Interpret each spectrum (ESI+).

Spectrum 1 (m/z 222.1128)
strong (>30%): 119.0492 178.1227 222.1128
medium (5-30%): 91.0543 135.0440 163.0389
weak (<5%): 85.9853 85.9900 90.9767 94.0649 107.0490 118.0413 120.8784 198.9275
The ion is C12H16NO3+. RT 0.8 min.
Fragment ions: 222.1128 C12H16NO3+ precursor | 178.1227 C11H16NO+ (CO2 lost) | 163.0389 C9H7O3+ (C3H9N lost) | 135.0440 C8H7O2+ (C4H9NO lost) | 119.0492 C8H7O+ | 107.0490 C7H7O+ | 91.0543 C7H7+

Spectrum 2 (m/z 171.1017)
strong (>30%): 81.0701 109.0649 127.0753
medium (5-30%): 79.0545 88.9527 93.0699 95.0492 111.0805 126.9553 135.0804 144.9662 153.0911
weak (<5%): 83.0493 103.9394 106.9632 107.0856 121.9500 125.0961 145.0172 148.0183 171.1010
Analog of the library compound (CC=CC(CC(=O)O)CC(=O)O); mass difference -1.9793, +CH2 -O. 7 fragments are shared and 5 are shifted. So [M+H]+ of C9H14O3. The link is tentative. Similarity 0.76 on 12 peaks. RT 0.9 min.
Fragment ions: 171.1010 C9H15O3+ precursor | 153.0911 C9H13O2+ (H2O lost) | 111.0805 C7H11O+ (C2H4O2 lost) | 109.0649 C7H9O+ (C2H6O2 lost) | 107.0856 C8H11+ (CH2O2 + H2O lost) | 95.0492 C6H7O+ (C3H8O2 lost) | 93.0699 C7H9+ (C2H6O3 lost) | 83.0493 C5H7O+ (C4H8O2 lost) | 81.0701 C6H9+ (C3H6O3 lost) | 79.0545 C6H7+ (C3H8O3 lost)

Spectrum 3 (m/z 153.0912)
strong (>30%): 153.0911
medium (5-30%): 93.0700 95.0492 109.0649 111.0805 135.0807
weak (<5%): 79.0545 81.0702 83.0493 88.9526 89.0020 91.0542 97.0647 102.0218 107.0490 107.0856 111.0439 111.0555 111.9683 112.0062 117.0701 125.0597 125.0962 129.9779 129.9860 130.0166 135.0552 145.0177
The ion is C9H13O2+. May be an in-source fragment of scan 2. RT 0.9 min.
Fragment ions: 153.0911 C9H13O2+ precursor | 125.0597 C7H9O2+ (C2H4 lost) | 111.0805 C7H11O+ (C2H2O lost) | 111.0439 C6H7O2+ (C3H6 lost) | 109.0649 C7H9O+ (C2H4O lost) | 107.0856 C8H11+ (CH2O2 lost) | 107.0490 C7H7O+ (C2H6O lost) | 97.0647 C6H9O+ (C3H4O lost) | 95.0492 C6H7O+ (C3H6O lost) | 93.0700 C7H9+ (C2H4O2 lost) | 91.0542 C7H7+ (C2H6O2 lost) | 83.0493 C5H7O+ (C4H6O lost) | 81.0702 C6H9+ (C3H4O2 lost) | 79.0545 C6H7+ (C3H6O2 lost)

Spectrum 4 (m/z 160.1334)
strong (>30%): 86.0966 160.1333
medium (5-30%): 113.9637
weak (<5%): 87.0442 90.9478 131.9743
The ion is C8H18NO2+. RT 0.9 min.
Fragment ions: 160.1333 C8H18NO2+ precursor | 86.0966 C5H12N+ (C3H6O2 lost)

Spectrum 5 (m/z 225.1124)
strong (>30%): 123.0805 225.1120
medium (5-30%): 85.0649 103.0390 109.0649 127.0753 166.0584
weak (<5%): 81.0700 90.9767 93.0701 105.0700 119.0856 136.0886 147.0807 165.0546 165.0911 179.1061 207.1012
C12H17O4+; most likely C12H16O4 as [M+H]+. No structure assigned. RT 0.9 min.
Fragment ions: 225.1120 C12H17O4+ precursor | 207.1012 C12H15O3+ (H2O lost) | 179.1061 C11H15O2+ (CH2O2 lost) | 109.0649 C7H9O+ | 103.0390 C4H7O3+ | 85.0649 C5H9O+ | 81.0700 C6H9+

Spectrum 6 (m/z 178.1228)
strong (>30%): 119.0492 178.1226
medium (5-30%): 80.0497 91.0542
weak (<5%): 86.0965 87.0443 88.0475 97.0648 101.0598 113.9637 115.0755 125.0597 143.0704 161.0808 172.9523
The ion is C11H16NO+. RT 1.0 min.
Structure candidates for C11H16NO [M]+, most likely first: trimethyl(phenacyl)azanium, C[N+](C)(C)CC(=O)c1ccccc1 (0.14) | (2-formylphenyl)methyl-trimethylazanium, C[N+](C)(C)Cc1ccccc1C=O (0.09) | trimethyl-(4-methylbenzoyl)azanium, Cc1ccc(C(=O)[N+](C)(C)C)cc1 (0.07) | [(E)-2-(4-hydroxyphenyl)ethenyl]-trimethylazanium, C[N+](C)(C)C=Cc1ccc(O)cc1 (0.06) | not listed (0.64)
Fragment ions: 178.1226 C11H16NO+ precursor | 119.0492 C8H7O+ (C3H9N lost) | 97.0648 C6H9O+ (C5H7N lost) | 91.0542 C7H7+ (C4H9NO lost) | 86.0965 C5H12N+ (C6H4O lost) | 80.0497 C5H6N+ (C6H10O lost)

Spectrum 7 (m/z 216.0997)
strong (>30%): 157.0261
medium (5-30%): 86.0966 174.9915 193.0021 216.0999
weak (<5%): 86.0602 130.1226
The ion is C11H15NNaO2+. This ion alone may not settle the call. RT 1.0 min.
Fragment ions: 216.0999 C11H15NNaO2+ precursor | 157.0261 C8H6NaO2+ (C3H9N lost) | 86.0966 C5H12N+

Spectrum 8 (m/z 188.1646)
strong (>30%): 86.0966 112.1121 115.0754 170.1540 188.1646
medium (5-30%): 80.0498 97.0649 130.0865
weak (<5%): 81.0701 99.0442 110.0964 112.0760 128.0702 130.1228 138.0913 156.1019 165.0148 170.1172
The ion is C10H22NO2+. RT 1.0 min.
Fragment ions: 188.1646 C10H22NO2+ precursor | 170.1540 C10H20NO+ (H2O lost) | 130.1228 C7H16NO+ (C3H6O lost) | 130.0865 C6H12NO2+ (C4H10 lost) | 115.0754 C6H11O2+ (C4H11N lost) | 112.1121 C7H14N+ (C3H8O2 lost) | 97.0649 C6H9O+ (C4H13NO lost) | 86.0966 C5H12N+ | 80.0498 C5H6N+

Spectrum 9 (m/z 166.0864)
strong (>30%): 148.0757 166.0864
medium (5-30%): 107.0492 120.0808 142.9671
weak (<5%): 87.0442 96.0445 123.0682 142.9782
C9H12NO2+; most likely C9H11NO2 as [M+H]+. No structure assigned. RT 1.0 min.
Fragment ions: 166.0864 C9H12NO2+ precursor | 148.0757 C9H10NO+ (H2O lost) | 120.0808 C8H10N+ (CH2O2 lost) | 107.0492 C7H7O+ (C2H5NO lost)

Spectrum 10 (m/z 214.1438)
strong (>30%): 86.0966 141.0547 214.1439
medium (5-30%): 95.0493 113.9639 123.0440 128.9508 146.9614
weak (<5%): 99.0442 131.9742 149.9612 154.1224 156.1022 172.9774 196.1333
The ion is C11H20NO3+. RT 1.0 min.
Fragment ions: 214.1439 C11H20NO3+ precursor | 196.1333 C11H18NO2+ (H2O lost) | 156.1022 C8H14NO2+ (C3H6O lost) | 141.0547 C7H9O3+ (C4H11N lost) | 99.0442 C5H7O2+ | 95.0493 C6H7O+ | 86.0966 C5H12N+

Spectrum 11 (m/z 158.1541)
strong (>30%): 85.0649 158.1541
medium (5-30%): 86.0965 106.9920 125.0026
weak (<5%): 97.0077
C9H20NO+; most likely C9H19NO as [M+H]+. No structure assigned. RT 1.0 min.
Structure candidates for C9H19NO [M+H]+, most likely first: 5-(diethylamino)pentan-2-one, CCN(CC)CCCC(C)=O (0.24) | not listed (0.76)
Fragment ions: 158.1541 C9H20NO+ precursor | 86.0965 C5H12N+ (C4H8O lost) | 85.0649 C5H9O+ (C4H11N lost)

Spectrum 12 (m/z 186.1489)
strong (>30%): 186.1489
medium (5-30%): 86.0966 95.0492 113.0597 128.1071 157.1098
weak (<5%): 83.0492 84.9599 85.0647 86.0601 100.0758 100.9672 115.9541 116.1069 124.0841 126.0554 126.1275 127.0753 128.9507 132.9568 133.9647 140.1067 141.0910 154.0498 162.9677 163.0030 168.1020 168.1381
The ion is C10H20NO2+. RT 1.0 min.
Fragment ions: 186.1489 C10H20NO2+ precursor | 168.1381 C10H18NO+ (H2O lost) | 128.1071 C7H14NO+ (C3H6O lost) | 116.1069 C6H14NO+ (C4H6O lost) | 113.0597 C6H9O2+ (C4H11N lost) | 100.0758 C5H10NO+ (C5H10O lost) | 95.0492 C6H7O+ (C4H13NO lost) | 86.0966 C5H12N+ | 86.0601 C4H8NO+ | 83.0492 C5H7O+

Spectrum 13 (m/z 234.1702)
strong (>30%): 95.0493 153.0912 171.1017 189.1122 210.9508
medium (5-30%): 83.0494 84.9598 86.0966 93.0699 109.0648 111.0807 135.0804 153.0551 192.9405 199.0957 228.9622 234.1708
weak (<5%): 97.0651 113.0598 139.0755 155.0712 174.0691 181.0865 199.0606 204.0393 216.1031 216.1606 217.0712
The ion is C11H24NO4+. RT 1.1 min.
Fragment ions: 234.1708 C11H24NO4+ precursor | 189.1122 C9H17O4+ (C2H7N lost) | 171.1017 C9H15O3+ (C2H9NO lost) | 153.0912 C9H13O2+ (C2H11NO2 lost) | 111.0807 C7H11O+ | 109.0648 C7H9O+ | 95.0493 C6H7O+ | 93.0699 C7H9+ | 83.0494 C5H7O+

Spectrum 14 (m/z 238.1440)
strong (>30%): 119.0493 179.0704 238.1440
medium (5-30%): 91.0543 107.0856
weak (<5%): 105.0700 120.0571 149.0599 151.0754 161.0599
Level 3: related to the [M+H]+ ion of Dimoxamine, CCC(N)Cc1cc(OC)c(C)cc1OC, with +O -H2 (+13.9793 Da). (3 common, 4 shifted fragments) Formula C13H19NO3, [M+H]+. Treat the relationship as a lead only. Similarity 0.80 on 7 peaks. RT 1.1 min.
Fragment ions: 238.1440 C13H20NO3+ precursor | 179.0704 C10H11O3+ (C3H9N lost) | 151.0754 C9H11O2+ (C4H9NO lost) | 149.0599 C9H9O2+ (C4H11NO lost) | 119.0493 C8H7O+ | 107.0856 C8H11+ | 105.0700 C8H9+ | 91.0543 C7H7+

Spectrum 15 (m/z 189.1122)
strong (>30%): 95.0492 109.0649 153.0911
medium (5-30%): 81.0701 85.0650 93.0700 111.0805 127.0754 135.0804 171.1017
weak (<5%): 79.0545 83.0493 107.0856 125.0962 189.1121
Level 3: related to the [M+H]+ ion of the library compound, CC=CC(CC(=O)O)CC(=O)O, with +CH4 (+16.0313 Da). 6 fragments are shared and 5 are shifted. Likely C9H16O4, observed as [M+H]+. The formula is firmer than the structure. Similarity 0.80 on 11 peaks. May be an in-source fragment of scan 13. RT 1.1 min.
Fragment ions: 189.1121 C9H17O4+ precursor | 171.1017 C9H15O3+ (H2O lost) | 153.0911 C9H13O2+ (2 H2O lost) | 111.0805 C7H11O+ (C2H6O3 lost) | 109.0649 C7H9O+ (C2H8O3 lost) | 107.0856 C8H11+ (CH6O4 lost) | 95.0492 C6H7O+ (C3H10O3 lost) | 93.0700 C7H9+ (C2H8O4 lost) | 85.0650 C5H9O+ | 81.0701 C6H9+ | 79.0545 C6H7+

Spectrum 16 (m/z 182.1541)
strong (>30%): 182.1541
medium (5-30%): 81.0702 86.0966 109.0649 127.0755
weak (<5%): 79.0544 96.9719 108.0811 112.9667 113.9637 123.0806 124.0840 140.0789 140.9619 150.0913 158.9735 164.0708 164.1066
The ion is C11H20NO+. RT 1.2 min.
Fragment ions: 182.1541 C11H20NO+ precursor | 109.0649 C7H9O+ (C4H11N lost) | 108.0811 C7H10N+ (C4H10O lost) | 86.0966 C5H12N+ (C6H8O lost) | 81.0702 C6H9+ | 79.0544 C6H7+

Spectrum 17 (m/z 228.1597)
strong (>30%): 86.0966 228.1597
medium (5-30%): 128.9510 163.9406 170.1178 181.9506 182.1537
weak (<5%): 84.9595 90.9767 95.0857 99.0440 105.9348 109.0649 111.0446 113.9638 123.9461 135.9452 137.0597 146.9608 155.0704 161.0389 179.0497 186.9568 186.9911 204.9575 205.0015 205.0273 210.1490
The ion is C12H22NO3+. RT 1.3 min.
Fragment ions: 228.1597 C12H22NO3+ precursor | 210.1490 C12H20NO2+ (H2O lost) | 182.1537 C11H20NO+ (CH2O2 lost) | 170.1178 C9H16NO2+ (C3H6O lost) | 155.0704 C8H11O3+ (C4H11N lost) | 111.0446 C6H7O2+ | 99.0440 C5H7O2+ | 86.0966 C5H12N+

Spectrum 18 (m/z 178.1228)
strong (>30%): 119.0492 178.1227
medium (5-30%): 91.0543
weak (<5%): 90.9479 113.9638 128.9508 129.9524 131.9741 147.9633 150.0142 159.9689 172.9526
The ion is C11H16NO+. RT 1.5 min.
Structure candidates for C11H16NO [M]+, most likely first: trimethyl(phenacyl)azanium, C[N+](C)(C)CC(=O)c1ccccc1 (0.51) | not listed (0.49)
Fragment ions: 178.1227 C11H16NO+ precursor | 119.0492 C8H7O+ (C3H9N lost) | 91.0543 C7H7+ (C4H9NO lost)

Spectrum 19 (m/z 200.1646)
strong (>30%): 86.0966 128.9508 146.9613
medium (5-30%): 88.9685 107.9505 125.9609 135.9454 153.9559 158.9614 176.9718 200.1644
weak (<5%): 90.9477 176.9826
Not annotated. RT 1.5 min.

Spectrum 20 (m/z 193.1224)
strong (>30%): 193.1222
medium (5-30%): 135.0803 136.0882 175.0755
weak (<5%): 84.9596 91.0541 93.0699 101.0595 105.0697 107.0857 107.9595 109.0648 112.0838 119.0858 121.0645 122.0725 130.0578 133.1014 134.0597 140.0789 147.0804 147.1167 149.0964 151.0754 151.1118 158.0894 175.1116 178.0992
The ion is C12H17O2+. RT 1.6 min.
Fragment ions: 193.1222 C12H17O2+ precursor | 175.1116 C12H15O+ (H2O lost) | 151.1118 C10H15O+ (C2H2O lost) | 147.1167 C11H15+ (CH2O2 lost) | 147.0804 C10H11O+ (C2H6O lost) | 136.0882 C9H12O+• | 122.0725 C8H10O+• | 121.0645 C8H9O+ (C4H8O lost) | 119.0858 C9H11+ (C3H6O2 lost) | 109.0648 C7H9O+ (C5H8O lost) | 105.0697 C8H9+ (C4H8O2 lost) | 101.0595 C5H9O2+ (C7H8 lost) | 93.0699 C7H9+ | 91.0541 C7H7+

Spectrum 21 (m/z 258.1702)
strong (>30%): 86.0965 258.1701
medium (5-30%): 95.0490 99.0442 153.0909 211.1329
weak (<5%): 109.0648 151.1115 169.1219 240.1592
Ion formula probably C13H24NO4+. RT 1.6 min.
Fragment ions: 258.1701 C13H24NO4+ precursor | 211.1329 C12H19O3+ (CH5NO lost) | 153.0909 C9H13O2+ | 99.0442 C5H7O2+ | 95.0490 C6H7O+ | 86.0965 C5H12N+

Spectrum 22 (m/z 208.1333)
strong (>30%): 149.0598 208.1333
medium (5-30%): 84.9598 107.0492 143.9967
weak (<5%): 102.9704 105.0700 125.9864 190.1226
The ion is C12H18NO2+. RT 1.7 min.
Fragment ions: 208.1333 C12H18NO2+ precursor | 149.0598 C9H9O2+ (C3H9N lost) | 107.0492 C7H7O+

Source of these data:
Mass spectrometer: Q Exactive
Study design: Non-targeted metabolomics of dissolved organic matter extracted from seawater of a Patagonian fjord. Samples were taken at several stations and depths.
This injection: run type: blank
Project: DOM - Patagonia Fjord
